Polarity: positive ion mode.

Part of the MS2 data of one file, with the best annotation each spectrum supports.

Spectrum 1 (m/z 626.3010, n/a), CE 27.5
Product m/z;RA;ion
57.034;12;C3H5O+
69.034;17;C4H5O+
69.071;7;C5H9+
71.050;62;C4H7O+
73.029;27;C3H5O2+
75.045;6;C3H7O2+
83.050;19;C5H7O+
85.029;100;C4H5O2+
97.029;24;C5H5O2+
111.044;14;C6H7O2+
115.039;25;C5H7O3+
123.117;6;C9H15+
127.039;6;C6H7O3+
129.055;45;C6H9O3+
133.050;8;C5H9O4+
147.065;31;C6H11O4+
151.112;7;C10H15O+
169.049;5;C8H9O4+
225.075;14;C11H13O5+
243.086;14;C11H15O6+
261.097;6;C11H17O7+
279.107;12;C11H19O8+
C27H48NO15+; most likely C27H44O15 as [M+NH4]+. No structure assigned.

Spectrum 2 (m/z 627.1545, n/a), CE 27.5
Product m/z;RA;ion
85.029;9;C4H5O2+
229.049;4;C13H9O4+
303.049;100;C15H11O7+
465.102;8;
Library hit: Quercetin 3-O-sophoroside; C27H30O17; [M+H]+; O=c1c(OC2OC(CO)C(O)C(O)C2OC2OC(CO)C(O)C(O)C2O)c(-c2ccc(O)c(O)c2)oc2cc(O)cc(O)c12. Ambiguous: Quercetin 3-gentiobioside (O=c1c(OC2OC(COC3OC(CO)C(O)C(O)C3O)C(O)C(O)C2O)c(-c2ccc(O)c(O)c2)oc2cc(O)cc(O)c12) fits too. Compound class: Phenylpropanoids and polyketides / Flavonoids.

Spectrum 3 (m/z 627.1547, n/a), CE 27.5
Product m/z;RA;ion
85.029;7;C4H5O2+
229.049;4;
303.049;100;C15H11O7+
304.053;5;
465.102;11;C21H21O12+
Quercetin 3-O-sophoroside, O=c1c(OC2OC(CO)C(O)C(O)C2OC2OC(CO)C(O)C(O)C2O)c(-c2ccc(O)c(O)c2)oc2cc(O)cc(O)c12 or a close isomer (C27H30O17, [M+H]+). Likely class: Flavonoids.
Possible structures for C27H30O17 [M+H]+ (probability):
  q-Gal-glu, O=c1c(OC2OC(CO)C(O)C(O)C2O)c(-c2ccc(O)c(O)c2)oc2cc(OC3OC(CO)C(O)C(O)C3O)cc(O)c12 (0.24)
  Quercetin 3-gentiobioside, O=c1c(OC2OC(COC3OC(CO)C(O)C(O)C3O)C(O)C(O)C2O)c(-c2ccc(O)c(O)c2)oc2cc(O)cc(O)c12 (0.07)
  Quercetin 3-O-sophoroside, O=c1c(OC2OC(CO)C(O)C(O)C2OC2OC(CO)C(O)C(O)C2O)c(-c2ccc(O)c(O)c2)oc2cc(O)cc(O)c12 (0.07)
  Quercetin-3,4'-O-di-beta-glucoside, O=c1c(OC2OC(CO)C(O)C(O)C2O)c(-c2ccc(OC3OC(CO)C(O)C(O)C3O)c(O)c2)oc2cc(O)cc(O)c12 (0.04)
  Quercetin 3-beta-laminaribioside, O=c1c(OC2OC(CO)C(O)C(OC3OC(CO)C(O)C(O)C3O)C2O)c(-c2ccc(O)c(O)c2)oc2cc(O)cc(O)c12 (0.04)
  not listed (0.54)

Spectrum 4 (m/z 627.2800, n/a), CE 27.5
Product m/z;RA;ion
174.091;3;C11H12NO+
225.102;3;C14H13N2O+
243.113;18;C14H15N2O2+
267.113;6;C16H15N2O2+
325.154;5;C19H21N2O3+
327.136;4;C18H19N2O4+
348.134;3;C20H18N3O3+
356.139;3;C22H18N3O2+
372.172;3;C23H22N3O2+
432.193;4;C25H26N3O4+
465.189;13;C25H27N3O6+•
479.206;5;C28H31O7+
480.215;3;
481.224;3;C29H29N4O3+
493.229;3;
495.164;4;
507.238;5;
535.234;5;C32H31N4O4+ (C3H8O3 lost)
549.249;9;C33H33N4O4+ (C2H6O3 lost)
567.260;46;C33H35N4O5+ (C2H4O2 lost)
595.254;33;C34H35N4O6+ (CH4O lost)
627.280;100;C35H39N4O7+ (precursor)
C35H39N4O7+; most likely C35H38N4O7 as [M+H]+. No structure assigned. Likely class: Tetrapyrroles and derivatives.
Possible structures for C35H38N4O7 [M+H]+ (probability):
  C=CC1=C(C)C(=CC2=NC(=C3c4[nH]c(Cc5[nH]c(C=O)c(C)c5CC)c(C)c4C(=O)C3C(=O)OC)C(CCC(=O)O)C2C)NC1=O (0.11)
  not listed (0.89)

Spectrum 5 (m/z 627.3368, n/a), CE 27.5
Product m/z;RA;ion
55.055;29;C4H7+
57.034;22;C3H5O+
67.055;66;C5H7+
79.055;57;C6H7+
81.034;100;C5H5O+
81.071;49;C6H9+
83.050;41;C5H7O+
83.086;26;C6H11+
91.055;48;C7H7+
93.070;64;C7H9+
95.050;34;C6H7O+
105.070;28;C8H9+
107.086;46;C8H11+
119.086;27;C9H11+
135.117;54;C10H15+
193.122;36;C12H17O2+
211.133;52;C12H19O3+
255.159;87;C14H23O4+
267.159;37;C15H23O4+
447.274;79;C26H39O6+
465.284;66;C26H41O7+
609.327;69;C32H49O11+ (H2O lost)
Composition C32H51O12+; not identified further.

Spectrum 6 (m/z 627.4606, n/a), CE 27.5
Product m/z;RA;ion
55.019;20;C3H3O+
55.055;25;C4H7+
67.055;77;C5H7+
69.071;40;C5H9+
79.055;55;C6H7+
81.070;93;C6H9+
91.055;64;C7H7+
93.070;63;C7H9+
95.086;59;C7H11+
97.065;36;C6H9O+
105.070;77;C8H9+
107.086;32;C8H11+
109.101;21;C8H13+
119.086;42;C9H11+
121.101;22;C9H13+
131.085;27;C10H11+
133.101;44;C10H13+
145.101;22;C11H13+
275.200;84;C18H27O2+
335.257;100;C21H35O3+
349.236;25;C21H33O4+
609.450;96;C39H61O5+ (H2O lost)
Ion formula probably C39H63O6+.

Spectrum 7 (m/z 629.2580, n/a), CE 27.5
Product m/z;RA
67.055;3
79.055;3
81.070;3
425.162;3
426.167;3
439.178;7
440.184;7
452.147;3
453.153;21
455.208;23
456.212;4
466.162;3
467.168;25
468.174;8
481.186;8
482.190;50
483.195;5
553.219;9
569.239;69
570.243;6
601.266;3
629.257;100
Unknown.

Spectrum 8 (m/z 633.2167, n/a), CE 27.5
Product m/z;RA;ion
67.055;20;C5H7+
81.034;14;C5H5O+
81.070;12;C6H9+
107.049;51;C7H7O+
109.029;14;C6H5O2+
109.101;47;C8H13+
127.039;22;C6H7O3+
137.096;100;C9H13O+
149.023;32;C8H5O3+
153.018;73;C7H5O4+
165.091;81;C10H13O2+
171.029;20;C7H7O5+
195.029;20;C9H7O5+
201.112;11;C10H17O4+
215.070;33;C13H11O3+
243.065;32;C14H11O4+
271.060;21;C15H11O5+
285.075;9;C16H13O5+
289.070;69;C15H13O6+
309.133;26;C16H21O6+
327.143;10;C16H23O7+
331.081;13;C17H15O7+
C31H37O14+; most likely C31H36O14 as [M+H]+. No structure assigned.

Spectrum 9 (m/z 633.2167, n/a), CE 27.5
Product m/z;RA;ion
67.019;6;C4H3O+
67.055;7;C5H7+
81.034;6;C5H5O+
81.070;5;C6H9+
85.029;4;
109.029;4;C6H5O2+
109.101;16;C8H13+
135.044;4;
137.096;35;C9H13O+
153.018;69;C7H5O4+
163.039;27;C9H7O3+
165.091;25;C10H13O2+
171.029;37;C7H7O5+
179.034;5;C9H7O4+
195.029;20;C9H7O5+
261.039;6;C13H9O6+
289.070;100;C15H13O6+
309.133;6;C16H21O6+
327.143;4;C16H23O7+
331.081;7;C17H15O7+
379.080;4;C21H15O7+
397.091;6;C21H17O8+
C31H37O14+; most likely C31H36O14 as [M+H]+. No structure assigned.

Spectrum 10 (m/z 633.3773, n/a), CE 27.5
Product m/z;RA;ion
81.070;12;C6H9+
91.055;15;C7H7+
93.070;9;C7H9+
95.086;11;C7H11+
105.070;10;C8H9+
107.086;13;C8H11+
119.049;22;C8H7O+
119.086;15;C9H11+
121.101;10;C9H13+
131.085;8;C10H11+
133.101;11;C10H13+
145.101;11;C11H13+
147.044;100;C9H7O2+
159.117;11;C12H15+
165.054;9;C9H9O3+
185.132;11;C14H17+
187.148;12;C14H19+
199.148;8;C15H19+
201.163;10;C15H21+
213.163;10;C16H21+
405.314;15;C29H41O+
451.320;16;C30H43O3+
C39H53O7+; most likely C39H52O7 as [M+H]+. No structure assigned.

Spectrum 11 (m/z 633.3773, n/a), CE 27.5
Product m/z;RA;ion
81.070;11;C6H9+
91.055;17;C7H7+
93.070;9;C7H9+
95.086;10;C7H11+
105.070;11;C8H9+
107.086;14;C8H11+
109.101;8;C8H13+
119.049;27;C8H7O+
119.086;16;C9H11+
121.101;10;C9H13+
133.101;10;C10H13+
145.101;12;C11H13+
147.044;100;C9H7O2+
159.117;10;C12H15+
185.132;9;C14H17+
187.148;10;C14H19+
199.148;8;C15H19+
201.164;9;C15H21+
213.163;8;C16H21+
405.315;14;C29H41O+
433.310;8;C30H41O2+
451.320;19;C30H43O3+
C39H53O7+; most likely C39H52O7 as [M+H]+. No structure assigned.

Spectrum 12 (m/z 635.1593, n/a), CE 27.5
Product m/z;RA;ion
69.034;20;C4H5O+
85.029;6;C4H5O2+
97.029;57;C5H5O2+
157.049;16;
217.070;6;
287.054;100;C15H11O6+
288.058;3;
419.096;9;
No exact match. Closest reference: a known compound, CC(=O)OC1C(C)OC(Oc2c(-c3ccc(O)cc3)oc3cc(OC4OC(C)C(O)C(O)C4O)cc(O)c3c2=O)C(O)C1O ([M+H]+ 621.1814), shifted by +13.9793 (+O -H2). Likely C29H30O16, observed as [M+H]+. Treat the relationship as a lead only.

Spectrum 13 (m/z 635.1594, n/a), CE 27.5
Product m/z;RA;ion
69.034;20;C4H5O+
85.029;5;C4H5O2+
97.029;57;C5H5O2+
153.018;4;C7H5O4+
157.049;16;
217.070;6;
287.054;100;C15H11O6+
419.097;9;
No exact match. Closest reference: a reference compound, CC(=O)OC1C(C)OC(Oc2c(-c3ccc(O)cc3)oc3cc(OC4OC(C)C(O)C(O)C4O)cc(O)c3c2=O)C(O)C1O ([M+H]+ 621.1814), shifted by +13.9793 (+O -H2). That gives C29H30O16 ([M+H]+). The formula is firmer than the structure.

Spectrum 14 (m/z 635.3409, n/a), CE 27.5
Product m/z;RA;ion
55.055;28;C4H7+
67.055;61;C5H7+
69.034;24;C4H5O+
79.055;83;C6H7+
81.034;98;C5H5O+
81.070;62;C6H9+
83.050;27;C5H7O+
91.055;80;C7H7+
93.070;65;C7H9+
95.050;42;C6H7O+
95.086;31;C7H11+
105.070;53;C8H9+
107.086;22;C8H11+
119.086;38;C9H11+
129.070;29;C10H9+
147.117;38;C11H15+
171.117;24;
193.122;27;C12H17O2+
207.138;26;C13H19O2+
211.132;36;
281.174;27;
635.341;100;C34H51O11+ (precursor)
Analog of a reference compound (C=C1CCC2C(C)(COC3OC(COC(=O)CC(=O)O)C(O)C(O)C3O)CCCC2(C)C1CCC1=CCOC1=O); mass difference +68.0626, +C5H8. Ion C34H51O11+, neutral C34H50O11. The link is tentative.

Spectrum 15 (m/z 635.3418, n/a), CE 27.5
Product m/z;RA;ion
55.055;25;C4H7+
67.055;56;C5H7+
69.034;23;C4H5O+
79.055;74;C6H7+
81.034;92;C5H5O+
81.070;56;C6H9+
83.050;24;C5H7O+
83.086;22;C6H11+
91.055;70;C7H7+
93.070;63;C7H9+
95.050;38;C6H7O+
95.086;32;C7H11+
105.070;50;C8H9+
107.086;27;C8H11+
119.086;35;C9H11+
129.070;23;C10H9+
147.117;37;C11H15+
207.138;24;C13H19O2+
211.132;29;
281.174;26;
473.289;22;
635.341;100;C34H51O11+ (precursor)
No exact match. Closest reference: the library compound, C=C1CCC2C(C)(COC3OC(COC(=O)CC(=O)O)C(O)C(O)C3O)CCCC2(C)C1CCC1=CCOC1=O ([M+H]+ 567.2800), shifted by +68.0626 (+C5H8). Ion C34H51O11+, neutral C34H50O11. Treat the relationship as a lead only.

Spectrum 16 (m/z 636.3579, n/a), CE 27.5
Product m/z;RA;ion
55.055;10;C4H7+
57.034;12;C3H5O+
67.055;60;C5H7+
79.055;14;C6H7+
81.034;31;C5H5O+
81.070;20;C6H9+
83.086;16;C6H11+
85.029;17;C4H5O2+
91.055;19;C7H7+
93.070;14;C7H9+
95.050;13;C6H7O+
105.070;13;C8H9+
109.101;57;C8H13+
119.086;14;C9H11+
173.117;16;C9H17O3+
193.122;25;C12H17O2+
211.133;32;C12H19O3+
229.143;55;C12H21O4+
267.159;12;C15H23O4+
285.169;28;C15H25O5+
421.258;15;
439.268;100;C24H39O7+
C30H54NO13+; most likely C30H50O13 as [M+NH4]+. No structure assigned.

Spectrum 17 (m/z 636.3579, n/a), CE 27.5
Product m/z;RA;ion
57.034;10;C3H5O+
67.055;56;C5H7+
79.055;14;C6H7+
81.034;35;C5H5O+
81.070;23;C6H9+
83.086;15;C6H11+
85.029;19;C4H5O2+
91.055;17;C7H7+
93.070;14;C7H9+
95.050;16;C6H7O+
95.086;11;C7H11+
105.070;12;C8H9+
109.101;52;C8H13+
119.086;14;C9H11+
173.117;14;C9H17O3+
193.122;22;C12H17O2+
211.133;31;C12H19O3+
229.143;55;C12H21O4+
267.159;12;C15H23O4+
285.169;30;C15H25O5+
421.258;16;
439.268;100;C24H39O7+
C30H54NO13+; most likely C30H50O13 as [M+NH4]+. No structure assigned.

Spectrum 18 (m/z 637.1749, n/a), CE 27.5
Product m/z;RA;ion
69.034;51;C4H5O+
71.050;5;C4H7O+
83.050;14;C5H7O+
85.029;8;C4H5O2+
111.044;14;C6H7O2+
129.055;32;C6H9O3+
189.075;15;C8H13O5+
287.054;100;C15H11O6+
449.107;22;C21H21O11+
637.170;5;C29H33O16+ (precursor)
C29H33O16+; most likely C29H32O16 as [M+H]+. No structure assigned. Likely class: Flavonoids.

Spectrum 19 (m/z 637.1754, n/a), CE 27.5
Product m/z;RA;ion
69.034;43;C4H5O+
71.050;4;C4H7O+
83.050;12;C5H7O+
85.029;5;C4H5O2+
111.044;13;C6H7O2+
129.055;25;C6H9O3+
147.044;5;C9H7O2+
189.075;10;C8H13O5+
287.054;100;C15H11O6+
449.107;16;C21H21O11+
C29H33O16+; most likely C29H32O16 as [M+H]+. No structure assigned. Likely class: Flavonoids.

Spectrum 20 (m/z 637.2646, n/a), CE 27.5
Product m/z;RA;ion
81.070;1;C6H9+
403.194;2;
417.169;1;C26H25O5+
417.209;2;
419.224;3;C28H27N4+
431.180;3;
445.201;4;
446.210;3;
447.226;2;
463.217;3;C34H27N2+
475.179;2;
476.175;1;C33H22N3O+
477.186;1;
489.187;2;
490.198;6;C27H28N3O6+
491.206;10;C29H31O7+
503.207;4;
517.224;2;
533.255;6;
549.253;1;
577.244;25;C34H33N4O5+ (C2H4O2 lost)
637.265;100;C36H37N4O7+ (precursor)
C36H37N4O7+; most likely C36H36N4O7 as [M+H]+. No structure assigned. Likely class: Tetrapyrroles and derivatives.
Possible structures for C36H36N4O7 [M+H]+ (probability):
  C=CC1=C(C)C2=NC1=CC1=NC(=CC3=NC4=C(C5=NC(=C2)C(C)C5CCC(=O)OC)C(O)(C(=O)OC)OC(=O)C4=C3C)C(CC)=C1C (0.10)
  not listed (0.90)
